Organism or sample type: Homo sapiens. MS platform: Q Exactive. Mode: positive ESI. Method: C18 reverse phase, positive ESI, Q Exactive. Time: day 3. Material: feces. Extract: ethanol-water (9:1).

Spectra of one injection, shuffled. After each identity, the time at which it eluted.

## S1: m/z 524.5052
507.4979: 0.023
506.4940: 0.052 "C33H64NO2+ (H2O lost)"
268.2636: 0.100 "C17H34NO+"
265.2715: 0.022
264.2686: 0.139 "C18H34N+"
251.2566: 0.160
250.2533: 1.000 "C17H32N+"
238.2534: 0.101 "C16H32N+"
95.0858: 0.027
82.0654: 0.036
81.0702: 0.021
Result: Likely formula C33H65NO3 ([M+H]+, ion C33H66NO3+). Likely class: Sphingolipids. Estimated probability 0.99. It comes off at 6.70 min.

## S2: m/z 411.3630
411.3629: 1.000 "C29H47O+ (precursor)"
275.2735: 0.068 "C20H35+"
177.1642: 0.041 "C13H21+"
175.1123: 0.063 "C12H15O+"
163.1486: 0.071 "C12H19+"
161.0965: 0.070 "C11H13O+"
157.1019: 0.033 "C12H13+"
149.1326: 0.043 "C11H17+"
135.1169: 0.074 "C10H15+"
123.1172: 0.031 "C9H15+"
121.1015: 0.045 "C9H13+"
109.1016: 0.062 "C8H13+"
107.0859: 0.046 "C8H11+"
97.0650: 0.038 "C6H9O+"
95.0858: 0.098 "C7H11+"
93.0701: 0.042 "C7H9+"
85.1013: 0.038 "C6H13+"
83.0859: 0.037 "C6H11+"
81.0702: 0.223 "C6H9+"
71.0860: 0.069 "C5H11+"
69.0704: 0.072 "C5H9+"
57.0704: 0.056 "C4H9+"
Result: Likely formula C29H46O ([M+H]+, ion C29H47O+). Estimated probability 0.82. It comes off at 6.70 min.
Candidates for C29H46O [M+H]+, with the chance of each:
  CCC(CCC(C)C1CCC2C3CC=C4CC(=O)C=CC4(C)C3CCC12C)C(C)C 19%
  Stigmasta-3,5-dien-7-one, CCC(CCC(C)C1CCC2C3C(=O)C=C4C=CCCC4(C)C3CCC12C)C(C)C 12%
  CCC(CCC(C)C1CCC2C3CC(=O)C4=CC=CCC4(C)C3CCC12C)C(C)C 3%
  other 66%

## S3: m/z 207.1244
207.1249: 0.265 "C10H15N4O+ (precursor)"
190.0976: 0.060 "C10H12N3O+ (NH3 lost)"
184.0024: 0.026
167.0809: 0.027
166.1192: 0.068
166.0979: 0.304 "C8H12N3O+ (C2H3N lost)"
165.1138: 1.000 "C8H13N4+ (C2H2O lost)"
165.0772: 0.030
164.1192: 0.025
150.0665: 0.058 "C7H8N3O+ (C3H7N lost)"
149.0712: 0.123 "C8H9N2O+ (C2H6N2 lost)"
149.0599: 0.026
148.0871: 0.201 "C8H10N3+ (C2H5NO lost)"
133.9748: 0.041
125.0709: 0.049 "C6H9N2O+ (C4H6N2 lost)"
124.0872: 0.263 "C6H10N3+ (C4H5NO lost)"
115.9643: 0.135
84.0445: 0.029
83.0607: 0.148 "C4H7N2+"
59.0606: 0.022
Result: Composition C10H15N4O+; not identified further. Estimated probability 0.95. It comes off at 6.40 min.

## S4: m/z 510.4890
493.4851: 0.029
492.4776: 0.079 "C32H62NO2+ (H2O lost)"
462.4698: 0.036
283.1737: 0.027
282.2783: 0.055 "C18H36NO+"
265.2723: 0.100
264.2689: 0.563 "C18H34N+"
254.2481: 0.120 "C16H32NO+"
252.2693: 0.044 "C17H34N+"
237.2414: 0.155
236.2378: 1.000 "C16H30N+"
224.2377: 0.086 "C15H30N+"
133.0861: 0.033
89.0599: 0.050
82.0655: 0.047 "C5H8N+"
57.0705: 0.034
Result: ceramide; Cer 32:1;O2; C32H63NO3; [M+H]+. It comes off at 6.46 min.

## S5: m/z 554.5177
536.5066: 0.026
519.4974: 0.024
518.4946: 0.065 "C34H64NO2+ (2 H2O lost)"
506.4948: 0.032
282.2792: 0.087 "C18H36NO+"
272.2588: 0.024
265.2721: 0.175
264.2687: 1.000 "C18H34N+"
253.2716: 0.043
252.2688: 0.222 "C17H34N+"
121.1013: 0.023
95.0859: 0.032
89.0599: 0.024
82.0654: 0.032
81.0700: 0.024
73.0288: 0.023
71.0860: 0.026
67.0547: 0.022
56.0501: 0.042 "C3H6N+"
Result: Likely formula C34H67NO4 ([M+H]+, ion C34H68NO4+). Estimated probability 0.98. It comes off at 6.65 min.

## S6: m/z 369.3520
369.3521: 1.000 "C27H45+ (precursor)"
243.2110: 0.132 "C18H27+"
215.1798: 0.149 "C16H23+"
189.1639: 0.136 "C14H21+"
175.1483: 0.262 "C13H19+"
161.1327: 0.640 "C12H17+"
149.1327: 0.261 "C11H17+"
147.1170: 0.782 "C11H15+"
135.1169: 0.479 "C10H15+"
133.1013: 0.176 "C10H13+"
123.1169: 0.221 "C9H15+"
121.1013: 0.206 "C9H13+"
119.0857: 0.143 "C9H11+"
109.1013: 0.499 "C8H13+"
107.0856: 0.159 "C8H11+"
105.0700: 0.135 "C8H9+"
97.1013: 0.186 "C7H13+"
95.0857: 0.472 "C7H11+"
83.0858: 0.257 "C6H11+"
81.0702: 0.410 "C6H9+"
71.0859: 0.152 "C5H11+"
69.0703: 0.157 "C5H9+"
Result: Composition C27H45+; not identified further. Likely class: Steroids and steroid derivatives. Estimated probability 1.00. It comes off at 6.74 min.

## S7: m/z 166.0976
166.0977: 0.931 "C8H12N3O+ (precursor)"
150.0655: 0.070 "C7H8N3O+ (CH4 lost)"
149.0712: 0.170 "C8H9N2O+ (NH3 lost)"
148.0871: 0.093 "C8H10N3+ (H2O lost)"
126.0663: 0.146 "C5H8N3O+ (C3H4 lost)"
125.9724: 0.146
125.0907: 0.063
125.0824: 0.265
125.0712: 0.142 "C6H9N2O+ (C2H3N lost)"
124.0871: 1.000 "C6H10N3+ (C2H2O lost)"
124.0510: 0.046 "C5H6N3O+ (C3H6 lost)"
123.0918: 0.023
121.0763: 0.020
116.9721: 0.050
107.0605: 0.022
102.9564: 0.068
85.0399: 0.167 "C3H5N2O+ (C5H7N lost)"
84.9460: 0.063
84.0446: 0.301 "C4H6NO+ (C4H6N2 lost)"
83.0606: 0.058 "C4H7N2+ (C4H5NO lost)"
Result: Composition C8H12N3O+; not identified further. Estimated probability 1.00. It comes off at 6.05 min.

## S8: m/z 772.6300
592.5645: 0.051 "C38H74NO3+"
574.5609: 0.113
282.2794: 0.056 "C18H36NO+"
265.2724: 0.186
264.2685: 1.000 "C18H34N+"
252.2697: 0.172 "C17H34N+"
236.2366: 0.072 "C16H30N+"
111.0917: 0.111
110.0715: 0.364
109.0761: 0.082
95.0855: 0.021
81.0703: 0.020
Result: Likely formula C44H85NO9 ([M+H]+, ion C44H86NO9+). Likely class: Fatty Acyls. Estimated probability 0.98. It comes off at 7.20 min.

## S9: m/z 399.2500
299.1616: 0.365 "C12H28O6P+"
260.2855: 0.067
239.1146: 0.067
199.0734: 1.000 "C6H16O5P+"
143.0117: 0.070
101.0965: 0.375 "C6H13O+"
98.9844: 0.109 "H4O4P+"
89.0600: 0.100 "C4H9O2+"
83.0859: 0.429 "C6H11+"
81.0992: 0.056
73.0288: 0.260 "C3H5O2+"
62.0607: 0.487
59.0497: 0.111 "C3H7O+"
57.0705: 0.754 "C4H9+"
55.0549: 0.336 "C4H7+"
Result: Composition C18H40O7P+; not identified further. Likely class: Organic phosphoric acids and derivatives. Estimated probability 1.00. It comes off at 6.16 min.

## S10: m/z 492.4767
492.4779: 0.053 "C32H62NO2+ (precursor)"
282.2796: 0.066 "C18H36NO+"
265.2720: 0.080
264.2688: 0.531 "C18H34N+"
254.2472: 0.120 "C16H32NO+"
237.2407: 0.147
236.2376: 1.000 "C16H30N+"
224.2377: 0.070 "C15H30N+"
109.1012: 0.021
82.0653: 0.032
81.0702: 0.024
Result: Cer 32:1;O2, C32H63NO3, [M+H-H2O]+; ceramide by its class-specific fragments. Sum composition; the individual chains are not resolved. It comes off at 6.45 min.

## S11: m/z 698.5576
536.5042: 0.027
520.5093: 0.028
519.4982: 0.037
518.4938: 0.105 "C34H64NO2+"
282.2789: 0.056 "C18H36NO+"
272.2578: 0.030
265.2722: 0.159
264.2686: 1.000 "C18H34N+"
253.2722: 0.022
252.2688: 0.140 "C17H34N+"
121.1015: 0.021
109.1015: 0.025
95.0857: 0.033
93.0700: 0.024
82.0655: 0.024
81.0703: 0.037
69.0704: 0.021
67.0546: 0.028
60.0450: 0.025
56.0501: 0.023
Result: HexCer 18:1;O2/16:1, C40H75NO8, [M+H]+; hexosylceramide by its class-specific fragments. It comes off at 6.07 min.

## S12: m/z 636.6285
618.6193: 0.038
354.3729: 0.022
282.2792: 0.090 "C18H36NO+"
265.2722: 0.143
264.2687: 1.000 "C18H34N+"
253.2719: 0.020
252.2688: 0.106 "C17H34N+"
251.2565: 0.022
250.2534: 0.139 "C17H32N+"
109.1011: 0.025
95.0856: 0.027
93.0702: 0.022
87.0442: 0.032
82.0655: 0.035
81.0701: 0.026
67.0546: 0.021
59.0497: 0.027
Result: Level 3: Cer 18:1;O2/23:0 | C41H81NO3 | [M+H]+. It comes off at 6.25 min.

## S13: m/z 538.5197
520.5082: 0.052 "C34H66NO2+ (H2O lost)"
299.3051: 0.058
283.2818: 0.080
282.2783: 0.336 "C18H36NO+"
281.2948: 0.063
265.2722: 0.177
264.2685: 1.000 "C18H34N+"
252.2690: 0.089 "C17H34N+"
82.0654: 0.027
Result: Level 3: Cer 18:1;O2/16:0 | C34H67NO3 | [M+H]+. Double-bond positions are not determined. It comes off at 6.96 min.

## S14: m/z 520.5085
520.5085: 0.030 "C34H66NO2+ (precursor)"
282.2788: 0.100 "C18H36NO+"
265.2720: 0.167
264.2686: 1.000 "C18H34N+"
252.2688: 0.097 "C17H34N+"
82.0654: 0.043 "C5H8N+"
Result: Cer 18:1;O2/16:0, C34H67NO3, [M+H-H2O]+; ceramide by its class-specific fragments. It comes off at 7.03 min.

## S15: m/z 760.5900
580.5311: 0.111 "C36H70NO4+"
536.5012: 0.107
518.4944: 0.197 "C34H64NO2+"
298.2756: 0.037
282.2780: 0.068 "C18H36NO+"
280.2631: 0.085 "C18H34NO+"
264.2687: 1.000 "C18H34N+"
262.2524: 0.118 "C18H32N+"
252.2683: 0.193 "C17H34N+"
184.0736: 0.699 "C5H15NO4P+"
133.1013: 0.037
121.1011: 0.025
117.0907: 0.026
95.0856: 0.076 "C7H11+"
93.0700: 0.028
89.0596: 0.028
86.0967: 0.075 "C5H12N+"
83.0856: 0.030
81.0702: 0.060 "C6H9+"
71.0860: 0.033
60.0450: 0.175 "C2H6NO+"
59.0497: 0.126 "C3H7O+"
Result: Lipid: PC 34:1 (C42H82NO8P, [M+H]+). It comes off at 6.05 min.
